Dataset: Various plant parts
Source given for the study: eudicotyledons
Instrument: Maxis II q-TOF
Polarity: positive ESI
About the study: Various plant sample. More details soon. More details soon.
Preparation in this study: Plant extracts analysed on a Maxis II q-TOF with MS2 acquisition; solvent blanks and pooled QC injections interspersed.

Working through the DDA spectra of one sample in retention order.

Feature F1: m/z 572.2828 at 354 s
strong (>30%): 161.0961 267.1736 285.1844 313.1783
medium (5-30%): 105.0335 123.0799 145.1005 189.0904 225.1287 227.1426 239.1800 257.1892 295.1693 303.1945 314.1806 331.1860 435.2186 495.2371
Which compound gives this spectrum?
Ion C31H42NO9+, likely [M+NH4]+ of C31H38O9; structure open.
Annotated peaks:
105.0335: C7H5O+
123.0799: C8H11O+
161.0961: C11H13O+
189.0904: C12H13O2+
227.1426: C16H19O+
239.1800: C18H23+
257.1892: C18H25O+
267.1736: C19H23O+
285.1844: C19H25O2+
295.1693: C20H23O2+
303.1945: C19H27O3+
313.1783: C20H25O3+
435.2186: C30H29NO2+•
495.2371: C29H35O7+

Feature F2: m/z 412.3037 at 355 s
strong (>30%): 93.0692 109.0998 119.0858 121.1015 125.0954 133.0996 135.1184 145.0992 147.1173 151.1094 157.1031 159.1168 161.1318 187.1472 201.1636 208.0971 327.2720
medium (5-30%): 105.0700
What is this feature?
The ion is C23H42NO5+.
Annotated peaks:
93.0692: C7H9+
105.0700: C8H9+
119.0858: C9H11+
125.0954: C8H13O+
187.1472: C14H19+
201.1636: C15H21+
208.0971: C11H14NO3+

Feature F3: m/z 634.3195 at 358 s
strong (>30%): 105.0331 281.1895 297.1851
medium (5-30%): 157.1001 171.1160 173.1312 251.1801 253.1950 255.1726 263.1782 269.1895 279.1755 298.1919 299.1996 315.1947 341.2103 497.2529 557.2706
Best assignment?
Ion C33H48NO11+, likely [M+NH4]+ of C33H44O11; structure open.
Annotated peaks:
105.0331: C7H5O+
157.1001: C12H13+
171.1160: C13H15+
173.1312: C13H17+
251.1801: C19H23+
253.1950: C19H25+
255.1726: C18H23O+
263.1782: C20H23+
269.1895: C19H25O+
281.1895: C20H25O+
297.1851: C20H25O2+
298.1919: C20H26O2+•
299.1996: C20H27O2+
315.1947: C20H27O3+
341.2103: C22H29O3+
497.2529: C29H37O7+
557.2706: C31H41O9+

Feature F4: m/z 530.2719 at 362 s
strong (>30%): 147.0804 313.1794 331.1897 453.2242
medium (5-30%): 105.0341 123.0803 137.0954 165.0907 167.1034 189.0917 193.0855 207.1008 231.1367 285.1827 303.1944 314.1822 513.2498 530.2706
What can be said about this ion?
Ion C29H40NO8+, likely [M+NH4]+ of C29H36O8; structure open.
Annotated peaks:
105.0341: C7H5O+
123.0803: C8H11O+
137.0954: C9H13O+
147.0804: C10H11O+
165.0907: C10H13O2+
193.0855: C11H13O3+
207.1008: C12H15O3+
231.1367: C15H19O2+
285.1827: C19H25O2+
303.1944: C19H27O3+
313.1794: C20H25O3+
331.1897: C20H27O4+
453.2242: C27H33O6+
513.2498: C29H37O8+
530.2706: C29H40NO8+ (precursor)

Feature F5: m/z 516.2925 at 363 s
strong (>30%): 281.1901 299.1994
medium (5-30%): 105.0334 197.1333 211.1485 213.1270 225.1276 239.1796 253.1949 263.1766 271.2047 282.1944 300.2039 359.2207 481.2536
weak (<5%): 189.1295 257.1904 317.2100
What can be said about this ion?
Ion C29H42NO7+, likely [M+NH4]+ of C29H38O7; structure open.
Annotated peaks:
105.0334: C7H5O+
211.1485: C16H19+
213.1270: C15H17O+
225.1276: C16H17O+
239.1796: C18H23+
253.1949: C19H25+
257.1904: C18H25O+
271.2047: C19H27O+
281.1901: C20H25O+
299.1994: C20H27O2+
317.2100: C20H29O3+
359.2207: C22H31O4+

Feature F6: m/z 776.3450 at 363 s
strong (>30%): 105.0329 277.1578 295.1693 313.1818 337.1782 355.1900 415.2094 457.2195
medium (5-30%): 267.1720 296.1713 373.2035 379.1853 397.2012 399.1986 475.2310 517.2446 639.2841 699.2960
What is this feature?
The ion is C39H54NO15+.
Annotated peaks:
105.0329: C7H5O+
267.1720: C19H23O+
277.1578: C20H21O+
295.1693: C20H23O2+
313.1818: C23H23N+•
337.1782: C22H25O3+
355.1900: C22H27O4+
397.2012: C24H29O5+
399.1986: C20H31O8+
415.2094: C24H31O6+
457.2195: C26H33O7+
475.2310: C26H35O8+
699.2960: C37H47O13+

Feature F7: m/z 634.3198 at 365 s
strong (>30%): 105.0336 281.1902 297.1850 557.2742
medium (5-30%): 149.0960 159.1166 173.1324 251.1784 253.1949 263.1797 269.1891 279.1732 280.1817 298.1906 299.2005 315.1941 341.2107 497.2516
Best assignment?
Ion C33H48NO11+, likely [M+NH4]+ of C33H44O11; structure open.
Annotated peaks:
105.0336: C7H5O+
149.0960: C10H13O+
173.1324: C13H17+
251.1784: C19H23+
253.1949: C19H25+
263.1797: C20H23+
269.1891: C19H25O+
279.1732: C20H23O+
280.1817: C20H24O+•
281.1902: C20H25O+
297.1850: C20H25O2+
299.2005: C20H27O2+
315.1941: C20H27O3+
341.2107: C22H29O3+
497.2516: C29H37O7+
557.2742: C31H41O9+

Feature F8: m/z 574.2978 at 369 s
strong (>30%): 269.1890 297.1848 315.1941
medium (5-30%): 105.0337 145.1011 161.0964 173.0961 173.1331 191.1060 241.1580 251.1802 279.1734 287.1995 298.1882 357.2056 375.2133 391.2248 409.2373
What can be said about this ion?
Ion C31H44NO9+, likely [M+NH4]+ of C31H40O9; structure open.
Annotated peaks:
105.0337: C7H5O+
161.0964: C11H13O+
173.0961: C12H13O+
191.1060: C12H15O2+
241.1580: C17H21O+
251.1802: C19H23+
269.1890: C19H25O+
279.1734: C20H23O+
287.1995: C19H27O2+
297.1848: C20H25O2+
315.1941: C20H27O3+
357.2056: C22H29O4+
375.2133: C22H31O5+
391.2248: C26H31O3+
409.2373: C26H33O4+
Possible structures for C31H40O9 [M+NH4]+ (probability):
CC(=O)OC1CC(O)C(C)=CC2C(OC(=O)c3ccccc3)C(C)CC2(OC(C)=O)C(=O)C(C)=CC(O)C1(C)C (23%)
none of these (77%)

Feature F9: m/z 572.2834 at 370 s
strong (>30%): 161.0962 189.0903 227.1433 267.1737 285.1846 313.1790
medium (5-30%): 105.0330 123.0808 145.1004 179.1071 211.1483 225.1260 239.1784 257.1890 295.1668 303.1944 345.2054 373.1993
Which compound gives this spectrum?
Ion C31H42NO9+, likely [M+NH4]+ of C31H38O9; structure open.
Annotated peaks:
105.0330: C7H5O+
123.0808: C8H11O+
161.0962: C11H13O+
179.1071: C11H15O2+
189.0903: C12H13O2+
211.1483: C16H19+
225.1260: C16H17O+
227.1433: C16H19O+
239.1784: C18H23+
257.1890: C18H25O+
267.1737: C19H23O+
285.1846: C19H25O2+
295.1668: C20H23O2+
303.1944: C19H27O3+
313.1790: C20H25O3+
345.2054: C21H29O4+
373.1993: C22H29O5+

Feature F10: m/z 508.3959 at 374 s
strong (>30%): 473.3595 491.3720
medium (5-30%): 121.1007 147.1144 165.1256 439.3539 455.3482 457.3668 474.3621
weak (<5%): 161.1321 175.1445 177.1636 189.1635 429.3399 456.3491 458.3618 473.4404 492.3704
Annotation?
The ion is C30H54NO5+.
Annotated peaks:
455.3482: C30H47O3+
473.3595: C30H49O4+
491.3720: C30H51O5+

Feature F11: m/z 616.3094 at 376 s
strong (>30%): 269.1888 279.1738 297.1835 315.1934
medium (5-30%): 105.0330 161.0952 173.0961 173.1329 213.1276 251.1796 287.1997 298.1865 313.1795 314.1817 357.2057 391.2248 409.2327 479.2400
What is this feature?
The ion is C33H46NO10+.
Annotated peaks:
105.0330: C7H5O+
161.0952: C11H13O+
173.0961: C12H13O+
173.1329: C13H17+
213.1276: C15H17O+
251.1796: C19H23+
269.1888: C19H25O+
279.1738: C20H23O+
287.1997: C19H27O2+
297.1835: C20H25O2+
313.1795: C20H25O3+
314.1817: C12H28NO8+
315.1934: C20H27O3+
357.2057: C22H29O4+
391.2248: C26H31O3+
479.2400: C29H35O6+

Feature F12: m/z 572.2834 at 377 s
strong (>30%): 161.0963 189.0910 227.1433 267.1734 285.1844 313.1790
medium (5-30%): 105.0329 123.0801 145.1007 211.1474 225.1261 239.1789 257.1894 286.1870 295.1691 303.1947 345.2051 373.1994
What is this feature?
Ion C31H42NO9+, likely [M+NH4]+ of C31H38O9; structure open.
Annotated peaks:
105.0329: C7H5O+
123.0801: C8H11O+
161.0963: C11H13O+
189.0910: C12H13O2+
211.1474: C16H19+
225.1261: C16H17O+
227.1433: C16H19O+
239.1789: C18H23+
257.1894: C18H25O+
267.1734: C19H23O+
285.1844: C19H25O2+
295.1691: C20H23O2+
303.1947: C19H27O3+
313.1790: C20H25O3+
345.2051: C21H29O4+
373.1994: C22H29O5+
